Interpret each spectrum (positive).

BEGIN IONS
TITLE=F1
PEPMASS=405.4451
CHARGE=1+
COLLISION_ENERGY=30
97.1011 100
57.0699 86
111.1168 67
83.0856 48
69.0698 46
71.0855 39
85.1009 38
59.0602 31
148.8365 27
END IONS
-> The ion is best explained as C29H57+. It comes off at 998 s.
Peaks:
- 57.0699 C4H9+
- 69.0698 C5H9+
- 71.0855 C5H11+
- 83.0856 C6H11+
- 85.1009 C6H13+
- 97.1011 C7H13+
- 111.1168 C8H15+

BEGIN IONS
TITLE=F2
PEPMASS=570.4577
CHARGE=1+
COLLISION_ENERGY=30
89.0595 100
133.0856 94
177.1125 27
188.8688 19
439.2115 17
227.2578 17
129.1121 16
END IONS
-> C29H64NO9+; most likely C29H60O9 as [M+NH4]+. No structure assigned. Likely class: Organooxygen compounds. It comes off at 998 s.
Peaks:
- 89.0595 C4H9O2+
- 133.0856 C6H13O3+
- 177.1125 C8H17O4+
Chance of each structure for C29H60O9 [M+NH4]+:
- CCCCCCCCCCCC(C)OCCOCCOCCOCCOCCOCCOCCOCCO 26%
- CCCCCCCCCCCCCOCCOCCOCCOCCOCCOCCOCCOCCO 14%
- CCCCCCCCCCC(CC)OCCOCCOCCOCCOCCOCCOCCOCCO (in silico) 4%
- CCCCCCC(CCCCCC)OCCOCCOCCOCCOCCOCCOCCOCCO (in silico) 3%
- not listed 53%

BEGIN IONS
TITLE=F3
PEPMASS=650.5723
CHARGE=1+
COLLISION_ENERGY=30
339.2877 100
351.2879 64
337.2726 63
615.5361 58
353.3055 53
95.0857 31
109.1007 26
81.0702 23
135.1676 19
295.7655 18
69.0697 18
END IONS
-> Fragments are those of a diacylglycerol. Mass fits DG 37:3, C40H72O5, as [M+NH4]+. It comes off at 999 s.
Peaks:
- 69.0697 C5H9+
- 81.0702 C6H9+
- 95.0857 C7H11+
- 109.1007 C8H13+
- 337.2726 C21H37O3+
- 339.2877 C21H39O3+
- 351.2879 C22H39O3+

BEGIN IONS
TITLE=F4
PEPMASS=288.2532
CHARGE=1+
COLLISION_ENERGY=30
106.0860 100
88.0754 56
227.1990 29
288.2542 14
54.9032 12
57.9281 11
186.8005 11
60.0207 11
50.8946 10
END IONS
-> Lauryl diethanolamide, CCCCCCCCCCCC(=O)N(CCO)CCO or a close isomer (C16H33NO3, [M+H]+). Likely class: Fatty Acyls. It comes off at 999 s.
Peaks:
- 88.0754 C4H10NO+
- 106.0860 C4H12NO2+
- 288.2542 C16H34NO3+ (precursor)
Chance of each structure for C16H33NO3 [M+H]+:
- Lauryl diethanolamide, CCCCCCCCCCCC(=O)N(CCO)CCO 16%
- not listed 84%

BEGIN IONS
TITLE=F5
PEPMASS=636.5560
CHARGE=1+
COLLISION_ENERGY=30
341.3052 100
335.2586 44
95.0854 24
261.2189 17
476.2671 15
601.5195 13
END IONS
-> Fragments are those of a diacylglycerol. Mass fits DG 18:0_18:3, C39H70O5, as [M+NH4]+. It comes off at 999 s.
Peaks:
- 95.0854 C7H11+
- 341.3052 C21H41O3+
- 601.5195 C39H69O4+

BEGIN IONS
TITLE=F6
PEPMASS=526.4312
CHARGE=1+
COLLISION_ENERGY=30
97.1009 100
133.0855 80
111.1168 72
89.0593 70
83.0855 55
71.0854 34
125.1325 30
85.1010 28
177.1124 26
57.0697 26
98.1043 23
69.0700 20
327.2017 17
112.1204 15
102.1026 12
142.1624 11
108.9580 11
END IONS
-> C27H60NO8+; most likely C27H56O8 as [M+NH4]+. No structure assigned. It comes off at 999 s.
Peaks:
- 57.0697 C4H9+
- 69.0700 C5H9+
- 71.0854 C5H11+
- 83.0855 C6H11+
- 85.1010 C6H13+
- 97.1009 C7H13+
- 111.1168 C8H15+
- 125.1325 C9H17+
Chance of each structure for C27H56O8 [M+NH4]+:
- CCCCCCCCCCCCCOCCOCCOCCOCCOCCOCCOCCO 18%
- CC(C)CCCCCCCCCCOCCOCCOCCOCCOCCOCCOCCO 14%
- not listed 68%

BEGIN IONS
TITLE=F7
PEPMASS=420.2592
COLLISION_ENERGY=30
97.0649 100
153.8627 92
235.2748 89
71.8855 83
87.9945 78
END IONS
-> Unknown. It comes off at 1000 s.

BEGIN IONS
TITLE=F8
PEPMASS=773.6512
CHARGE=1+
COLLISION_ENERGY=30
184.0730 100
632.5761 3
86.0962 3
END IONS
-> [M+H]+ of SM 39:1;O2, C44H89N2O6P. It comes off at 1000 s.
Peaks:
- 184.0730 C5H15NO4P+

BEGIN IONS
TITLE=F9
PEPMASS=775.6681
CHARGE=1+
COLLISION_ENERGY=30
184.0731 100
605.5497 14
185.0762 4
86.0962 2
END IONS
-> sphingomyelin; SM 39:0;O2; C44H91N2O6P; [M+H]+. Sum composition; the individual chains are not resolved. It comes off at 1000 s.
Peaks:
- 184.0731 C5H15NO4P+

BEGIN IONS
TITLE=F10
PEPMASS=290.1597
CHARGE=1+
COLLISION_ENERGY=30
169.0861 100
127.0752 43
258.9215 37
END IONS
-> Ion formula C13H24NO6+; adduct and structure open. It comes off at 1001 s.
Peaks:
- 127.0752 C7H11O2+
- 169.0861 C9H13O3+

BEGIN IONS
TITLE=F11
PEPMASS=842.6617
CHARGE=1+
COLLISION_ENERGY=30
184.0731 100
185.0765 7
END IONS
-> C48H93NO8P+; most likely C48H92NO8P as [M+H]+. No structure assigned. Likely class: Glycerophospholipids. It comes off at 1001 s.
Peaks:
- 184.0731 C5H15NO4P+

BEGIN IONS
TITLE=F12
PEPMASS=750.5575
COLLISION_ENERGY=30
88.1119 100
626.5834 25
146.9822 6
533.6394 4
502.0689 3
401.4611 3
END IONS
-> Not annotated. It comes off at 1001 s.

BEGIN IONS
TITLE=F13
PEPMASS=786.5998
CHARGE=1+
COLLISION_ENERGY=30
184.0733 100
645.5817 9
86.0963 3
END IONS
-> Ion formula C44H85NO8P+; adduct and structure open. Likely class: Glycerophospholipids. It comes off at 1001 s.
Peaks:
- 184.0733 C5H15NO4P+
- 645.5817 C42H77O4+

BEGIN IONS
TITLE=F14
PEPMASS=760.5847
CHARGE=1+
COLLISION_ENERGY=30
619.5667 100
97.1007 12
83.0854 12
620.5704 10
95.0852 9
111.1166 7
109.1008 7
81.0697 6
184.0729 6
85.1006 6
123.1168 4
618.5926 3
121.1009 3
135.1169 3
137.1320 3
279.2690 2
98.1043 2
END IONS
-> Ion formula C42H83NO8P+; adduct and structure open. Likely class: Glycerophospholipids. It comes off at 1002 s.
Peaks:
- 81.0697 C6H9+
- 83.0854 C6H11+
- 85.1006 C6H13+
- 95.0852 C7H11+
- 97.1007 C7H13+
- 109.1008 C8H13+
- 111.1166 C8H15+
- 123.1168 C9H15+
- 184.0729 C5H15NO4P+

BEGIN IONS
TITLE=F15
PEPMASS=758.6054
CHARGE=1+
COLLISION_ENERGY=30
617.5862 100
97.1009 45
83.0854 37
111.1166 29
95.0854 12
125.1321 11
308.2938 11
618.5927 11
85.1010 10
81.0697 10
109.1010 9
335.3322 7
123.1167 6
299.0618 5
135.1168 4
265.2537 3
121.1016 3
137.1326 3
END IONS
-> [M+H]+ of PE O-38:2, C43H84NO7P. It comes off at 1002 s.
Peaks:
- 81.0697 C6H9+
- 83.0854 C6H11+
- 85.1010 C6H13+
- 95.0854 C7H11+
- 97.1009 C7H13+
- 109.1010 C8H13+
- 111.1166 C8H15+
- 123.1167 C9H15+
- 125.1321 C9H17+
- 308.2938 C20H38NO+
- 617.5862 C41H77O3+
- 618.5927 C37H81NO3P+

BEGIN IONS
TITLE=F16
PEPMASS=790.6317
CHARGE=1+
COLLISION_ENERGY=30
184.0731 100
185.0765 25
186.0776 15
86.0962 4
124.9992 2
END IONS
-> Ion formula C44H89NO8P+; adduct and structure open. Likely class: Glycerophospholipids. It comes off at 1002 s.
Peaks:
- 184.0731 C5H15NO4P+

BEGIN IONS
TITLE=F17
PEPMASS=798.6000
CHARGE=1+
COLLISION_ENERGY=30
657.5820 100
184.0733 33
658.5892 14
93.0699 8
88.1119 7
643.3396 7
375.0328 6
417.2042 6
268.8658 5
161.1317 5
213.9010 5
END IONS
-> Ion formula C45H85NO8P+; adduct and structure open. Likely class: Glycerophospholipids. It comes off at 1002 s.
Peaks:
- 88.1119 C5H14N+
- 93.0699 C7H9+
- 161.1317 C12H17+
- 184.0733 C5H15NO4P+
- 657.5820 C43H77O4+
- 658.5892 C39H81NO4P+

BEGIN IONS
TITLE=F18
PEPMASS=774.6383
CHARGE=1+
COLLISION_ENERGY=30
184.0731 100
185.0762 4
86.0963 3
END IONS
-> Level 3: PC O-36:1 | C44H88NO7P | [M+H]+. It comes off at 1003 s.
Peaks:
- 184.0731 C5H15NO4P+

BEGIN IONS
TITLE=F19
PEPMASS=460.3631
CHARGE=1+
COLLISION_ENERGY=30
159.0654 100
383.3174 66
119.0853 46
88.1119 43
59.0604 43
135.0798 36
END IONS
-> Ion formula C25H50NO6+; adduct and structure open. It comes off at 1003 s.
Peaks:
- 119.0853 C9H11+
- 135.0798 C9H11O+
- 159.0654 C7H11O4+

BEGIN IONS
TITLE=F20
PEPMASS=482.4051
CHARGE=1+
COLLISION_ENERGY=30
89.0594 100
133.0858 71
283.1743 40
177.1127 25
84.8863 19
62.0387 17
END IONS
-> C25H56NO7+; most likely C25H52O7 as [M+NH4]+. No structure assigned. Likely class: Organooxygen compounds. It comes off at 1003 s.
Peaks:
- 283.1743 C12H27O7+
Chance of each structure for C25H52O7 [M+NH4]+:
- CCCCCCCCCCCCCOCCOCCOCCOCCOCCOCCO 28%
- CCCCCCCCCCCC(C)OCCOCCOCCOCCOCCOCCO (in silico) 6%
- not listed 66%

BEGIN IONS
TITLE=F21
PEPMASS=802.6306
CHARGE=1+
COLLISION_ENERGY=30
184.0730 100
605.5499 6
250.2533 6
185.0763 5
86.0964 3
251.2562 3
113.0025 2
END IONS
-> C45H89NO8P+; most likely C45H88NO8P as [M+H]+. No structure assigned. Likely class: Glycerophospholipids. It comes off at 1003 s.
Peaks:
- 184.0730 C5H15NO4P+
- 250.2533 C17H32N+
- 605.5499 C39H73O4+

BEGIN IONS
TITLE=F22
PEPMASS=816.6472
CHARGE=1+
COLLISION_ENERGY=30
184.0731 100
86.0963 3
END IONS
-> C46H91NO8P+; most likely C46H90NO8P as [M+H]+. No structure assigned. Likely class: Glycerophospholipids. It comes off at 1003 s.
Peaks:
- 184.0731 C5H15NO4P+

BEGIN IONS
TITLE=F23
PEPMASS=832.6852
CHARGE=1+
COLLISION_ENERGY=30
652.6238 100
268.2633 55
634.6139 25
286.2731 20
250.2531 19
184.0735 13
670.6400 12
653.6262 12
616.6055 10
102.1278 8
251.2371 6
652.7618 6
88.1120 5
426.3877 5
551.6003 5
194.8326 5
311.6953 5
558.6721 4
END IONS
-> C47H94NO10+; most likely C47H93NO10 as [M+H]+. No structure assigned. Likely class: Sphingolipids. It comes off at 1004 s.
Peaks:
- 88.1120 C5H14N+
- 102.1278 C6H16N+
- 184.0735 C9H12O4+•
- 250.2531 C17H32N+
- 251.2371 C17H31O+
- 268.2633 C17H34NO+
- 286.2731 C17H36NO2+
- 652.6238 C41H82NO4+

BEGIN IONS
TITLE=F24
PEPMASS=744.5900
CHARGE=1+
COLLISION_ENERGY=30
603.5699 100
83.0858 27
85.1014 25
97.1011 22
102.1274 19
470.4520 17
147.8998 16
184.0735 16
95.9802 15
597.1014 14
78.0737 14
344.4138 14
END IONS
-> Ion formula C42H83NO7P+; adduct and structure open. Likely class: Glycerophospholipids. It comes off at 1004 s.
Peaks:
- 83.0858 C6H11+
- 85.1014 C6H13+
- 97.1011 C7H13+
- 102.1274 C6H16N+
- 184.0735 C5H15NO4P+
- 603.5699 C40H75O3+

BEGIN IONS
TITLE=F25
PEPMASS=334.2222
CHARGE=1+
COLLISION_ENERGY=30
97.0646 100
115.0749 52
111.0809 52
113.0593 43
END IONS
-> Ion formula C16H32NO6+; adduct and structure open. It comes off at 1005 s.
Peaks:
- 97.0646 C6H9O+
- 111.0809 C7H11O+
- 113.0593 C6H9O2+
- 115.0749 C6H11O2+

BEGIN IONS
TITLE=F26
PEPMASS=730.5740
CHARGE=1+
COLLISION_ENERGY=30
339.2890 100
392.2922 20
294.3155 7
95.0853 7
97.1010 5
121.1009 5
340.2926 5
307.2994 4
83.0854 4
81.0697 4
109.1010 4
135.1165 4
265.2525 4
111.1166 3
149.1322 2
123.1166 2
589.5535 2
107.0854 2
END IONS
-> Ion formula C41H81NO7P+; adduct and structure open. Likely class: Glycerophospholipids. It comes off at 1005 s.
Peaks:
- 81.0697 C6H9+
- 83.0854 C6H11+
- 95.0853 C7H11+
- 97.1010 C7H13+
- 109.1010 C8H13+
- 121.1009 C9H13+
- 135.1165 C10H15+
- 294.3155 C20H40N+
- 307.2994 C21H39O+
- 339.2890 C21H39O3+
- 392.2922 C20H43NO4P+

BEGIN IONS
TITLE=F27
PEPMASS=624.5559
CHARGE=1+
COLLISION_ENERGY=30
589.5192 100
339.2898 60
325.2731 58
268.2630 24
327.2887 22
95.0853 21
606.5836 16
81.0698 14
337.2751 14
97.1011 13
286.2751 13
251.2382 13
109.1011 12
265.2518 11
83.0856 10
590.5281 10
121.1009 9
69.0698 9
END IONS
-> Ion formula C38H74NO5+; adduct and structure open. Likely class: Glycerolipids. It comes off at 1005 s.
Peaks:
- 69.0698 C5H9+
- 81.0698 C6H9+
- 83.0856 C6H11+
- 95.0853 C7H11+
- 97.1011 C7H13+
- 109.1011 C8H13+
- 121.1009 C9H13+
- 265.2518 C18H33O+
- 268.2630 C17H34NO+
- 325.2731 C20H37O3+
- 327.2887 C20H39O3+
- 337.2751 C24H35N+•
- 589.5192 C38H69O4+

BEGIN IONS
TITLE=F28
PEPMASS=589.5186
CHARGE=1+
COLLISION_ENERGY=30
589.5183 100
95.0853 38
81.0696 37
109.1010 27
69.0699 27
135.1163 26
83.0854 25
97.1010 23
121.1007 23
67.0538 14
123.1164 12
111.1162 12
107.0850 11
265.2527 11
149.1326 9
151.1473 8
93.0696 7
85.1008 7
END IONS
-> Ion formula C38H69O4+; adduct and structure open. Likely class: Glycerolipids. It comes off at 1005 s.
Peaks:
- 67.0538 C5H7+
- 69.0699 C5H9+
- 81.0696 C6H9+
- 83.0854 C6H11+
- 85.1008 C6H13+
- 93.0696 C7H9+
- 95.0853 C7H11+
- 97.1010 C7H13+
- 107.0850 C8H11+
- 109.1010 C8H13+
- 111.1162 C8H15+
- 121.1007 C9H13+
- 123.1164 C9H15+
- 135.1163 C10H15+
- 149.1326 C11H17+
- 151.1473 C11H19+
- 265.2527 C18H33O+
- 589.5183 C38H69O4+ (precursor)

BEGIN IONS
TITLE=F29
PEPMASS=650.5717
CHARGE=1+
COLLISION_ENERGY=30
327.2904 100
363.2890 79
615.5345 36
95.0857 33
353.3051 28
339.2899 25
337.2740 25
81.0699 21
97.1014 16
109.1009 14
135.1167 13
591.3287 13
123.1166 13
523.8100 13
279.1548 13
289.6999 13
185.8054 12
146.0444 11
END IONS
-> Ion formula C40H76NO5+; adduct and structure open. Likely class: Glycerolipids. It comes off at 1005 s.
Peaks:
- 81.0699 C6H9+
- 95.0857 C7H11+
- 97.1014 C7H13+
- 109.1009 C8H13+
- 123.1166 C9H15+
- 135.1167 C10H15+
- 327.2904 C23H37N+•
- 353.3051 C22H41O3+
- 363.2890 C23H39O3+
- 615.5345 C40H71O4+

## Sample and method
Sample origin: Caenorhabditis elegans
Mass spectrometer: Thermo Orbitrap ID-X Tribrid
Sample metadata: medium: NGM plates with OP50, 51 mM NaCl; method: positive mode lipidomics, C18; time: day 1 adult; genotype: wild type; material: whole worms (day 1 adults); chromatography: Reversed phase; Thermo Accucore Vanquish C18+ UHPLC (100 x 2.1mm, 1.5um)
Project: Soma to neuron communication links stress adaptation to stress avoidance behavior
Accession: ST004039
